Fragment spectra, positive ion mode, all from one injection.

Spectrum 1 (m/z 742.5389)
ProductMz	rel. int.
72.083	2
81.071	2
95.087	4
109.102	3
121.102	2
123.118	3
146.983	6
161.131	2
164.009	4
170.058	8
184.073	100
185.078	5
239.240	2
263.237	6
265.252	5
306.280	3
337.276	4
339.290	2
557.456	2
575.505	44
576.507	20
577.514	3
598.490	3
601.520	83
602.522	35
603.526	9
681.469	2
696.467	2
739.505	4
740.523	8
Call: Ion formula C41H77NO8P+; adduct and structure open. Likely class: Glycerophospholipids. RT 496 s.
Peak formulas, by exact mass: 601.520: C39H69O4+ (loss of C2H8NO4P) | 575.505: C37H67O4+ (loss of C4H10NO4P) | 265.252: C18H33O+ | 263.237: C18H31O+ | 170.058: C4H13NO4P+

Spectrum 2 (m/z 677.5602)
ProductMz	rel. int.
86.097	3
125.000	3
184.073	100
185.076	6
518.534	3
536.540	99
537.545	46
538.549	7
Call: Ion formula C37H78N2O6P+; adduct and structure open. Likely class: Organic phosphoric acids and derivatives. RT 498 s.
Peak formulas, by exact mass: 536.540: C35H70NO2+ (loss of C2H8NO4P)

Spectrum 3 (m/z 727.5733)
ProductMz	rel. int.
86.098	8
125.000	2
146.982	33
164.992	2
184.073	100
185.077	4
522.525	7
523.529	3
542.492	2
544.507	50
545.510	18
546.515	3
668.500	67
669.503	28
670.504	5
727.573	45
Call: Ion formula C39H81N2NaO6P+; adduct and structure open. RT 501 s.
Peak formulas, by exact mass: 727.573: precursor | 668.500: C36H72NNaO6P+ (loss of C3H9N) | 522.525: C34H68NO2+ | 146.982: C2H5NaO4P+

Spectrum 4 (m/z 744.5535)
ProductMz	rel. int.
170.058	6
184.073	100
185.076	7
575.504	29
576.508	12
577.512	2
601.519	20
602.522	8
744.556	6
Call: Ion formula C41H79NO8P+; adduct and structure open. Likely class: Glycerophospholipids. RT 516 s.
Peak formulas, by exact mass: 744.556: precursor | 601.519: C39H69O4+ (loss of C2H10NO4P) | 575.504: C37H67O4+ (loss of C4H12NO4P) | 170.058: C4H13NO4P+

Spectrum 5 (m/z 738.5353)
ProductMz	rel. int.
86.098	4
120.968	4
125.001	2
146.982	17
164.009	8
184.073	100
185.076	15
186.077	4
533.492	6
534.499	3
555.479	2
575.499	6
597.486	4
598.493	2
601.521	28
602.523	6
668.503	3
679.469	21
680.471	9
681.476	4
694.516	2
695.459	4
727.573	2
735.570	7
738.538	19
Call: Not annotated. RT 522 s.

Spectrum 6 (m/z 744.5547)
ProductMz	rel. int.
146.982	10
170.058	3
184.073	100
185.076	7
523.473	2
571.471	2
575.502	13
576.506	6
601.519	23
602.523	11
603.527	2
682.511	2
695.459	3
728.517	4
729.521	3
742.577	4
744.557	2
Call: Likely formula C41H78NO8P ([M+H]+, ion C41H79NO8P+). Likely class: Glycerophospholipids. RT 540 s.
Peak formulas, by exact mass: 744.557: precursor | 601.519: C39H69O4+ (loss of C2H10NO4P) | 575.502: C37H67O4+ (loss of C4H12NO4P)

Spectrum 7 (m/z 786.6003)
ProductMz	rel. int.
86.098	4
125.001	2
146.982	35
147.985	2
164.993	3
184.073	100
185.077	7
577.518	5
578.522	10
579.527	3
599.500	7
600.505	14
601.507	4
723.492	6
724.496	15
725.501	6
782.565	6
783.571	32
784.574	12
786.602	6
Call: Ion formula C44H85NO8P+; adduct and structure open. Likely class: Glycerophospholipids. RT 551 s.
Peak formulas, by exact mass: 786.602: precursor | 577.518: C37H69O4+

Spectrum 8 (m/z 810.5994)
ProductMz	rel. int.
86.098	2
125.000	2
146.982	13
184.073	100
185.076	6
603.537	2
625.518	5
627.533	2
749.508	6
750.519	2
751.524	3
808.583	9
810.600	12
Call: Likely formula C46H84NO8P ([M+H]+, ion C46H85NO8P+). Likely class: Glycerophospholipids. RT 552 s.

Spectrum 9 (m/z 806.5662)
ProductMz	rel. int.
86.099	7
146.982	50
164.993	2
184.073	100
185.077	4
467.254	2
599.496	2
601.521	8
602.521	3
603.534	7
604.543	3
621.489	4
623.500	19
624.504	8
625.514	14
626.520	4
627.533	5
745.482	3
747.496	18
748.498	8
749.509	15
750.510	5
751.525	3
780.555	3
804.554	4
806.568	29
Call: Likely formula C46H80NO8P ([M+H]+, ion C46H81NO8P+). Likely class: Glycerophospholipids. RT 557 s.
Peak formulas, by exact mass: 806.568: precursor | 749.509: C43H74O8P+ (loss of C3H7N) | 747.496: C43H72O8P+ (loss of C3H9N) | 627.533: C41H71O4+ (loss of C5H10NO4P) | 603.534: C39H71O4+ | 601.521: C39H69O4+

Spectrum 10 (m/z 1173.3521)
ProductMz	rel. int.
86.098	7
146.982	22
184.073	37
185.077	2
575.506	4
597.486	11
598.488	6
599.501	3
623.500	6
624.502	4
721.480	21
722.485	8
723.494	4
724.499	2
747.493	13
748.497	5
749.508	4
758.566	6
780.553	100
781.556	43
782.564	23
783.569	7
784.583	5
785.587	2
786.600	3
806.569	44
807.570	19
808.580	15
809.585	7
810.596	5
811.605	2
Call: No confident match or formula. RT 574 s.

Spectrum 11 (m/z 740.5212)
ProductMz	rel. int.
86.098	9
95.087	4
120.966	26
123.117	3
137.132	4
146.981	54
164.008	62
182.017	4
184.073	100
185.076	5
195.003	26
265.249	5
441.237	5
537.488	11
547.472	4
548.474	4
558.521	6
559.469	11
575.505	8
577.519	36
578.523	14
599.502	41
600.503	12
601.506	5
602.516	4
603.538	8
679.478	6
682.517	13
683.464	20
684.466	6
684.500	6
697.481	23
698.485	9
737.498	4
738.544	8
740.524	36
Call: Ion formula C39H76NNaO8P+; adduct and structure open. Likely class: Glycerophospholipids. This ion alone may not settle the call. RT 588 s.
Peak formulas, by exact mass: 740.524: precursor | 697.481: C37H71NaO8P+ (loss of C2H5N) | 684.500: C38H71NO7P+ (loss of CH5NaO) | 683.464: C36H69NaO8P+ (loss of C3H7N) | 599.502: C37H68NaO4+ (loss of C2H8NO4P) | 441.237: C21H39NaO6P+ | 265.249: C16H34NaO+ | 195.003: C3H9NaO6P+ | 164.008: C2H8NNaO4P+ | 146.981: C2H5NaO4P+ | 137.132: C10H17+

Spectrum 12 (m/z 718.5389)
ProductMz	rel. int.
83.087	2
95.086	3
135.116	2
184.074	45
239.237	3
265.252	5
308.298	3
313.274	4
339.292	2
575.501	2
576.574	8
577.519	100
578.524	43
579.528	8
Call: Ion formula C39H77NO8P+; adduct and structure open. Likely class: Glycerophospholipids. RT 591 s.
Peak formulas, by exact mass: 577.519: C37H69O4+ (loss of C2H8NO4P) | 576.574: C38H74NO2+ (loss of CH3O6P) | 313.274: C19H37O3+ | 265.252: C18H33O+

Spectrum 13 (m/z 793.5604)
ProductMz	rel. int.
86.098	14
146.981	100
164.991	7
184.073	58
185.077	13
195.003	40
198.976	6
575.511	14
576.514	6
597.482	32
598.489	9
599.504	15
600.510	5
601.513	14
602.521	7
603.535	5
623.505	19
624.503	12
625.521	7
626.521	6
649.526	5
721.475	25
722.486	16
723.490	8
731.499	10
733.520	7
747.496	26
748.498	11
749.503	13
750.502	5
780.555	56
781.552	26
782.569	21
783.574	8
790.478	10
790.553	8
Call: Not annotated. RT 597 s.

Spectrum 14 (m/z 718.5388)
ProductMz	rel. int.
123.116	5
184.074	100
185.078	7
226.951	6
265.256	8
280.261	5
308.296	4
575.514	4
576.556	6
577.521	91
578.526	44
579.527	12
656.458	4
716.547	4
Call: Ion formula C39H77NO8P+; adduct and structure open. Likely class: Glycerophospholipids. RT 618 s.
Peak formulas, by exact mass: 577.521: C37H69O4+ (loss of C2H8NO4P) | 308.296: C20H38NO+ | 123.116: C9H15+

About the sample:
Mass spectrometer: impact
Sample metadata: a blank or control run
Method: C18 RP-UHPLC positive maXis Impact
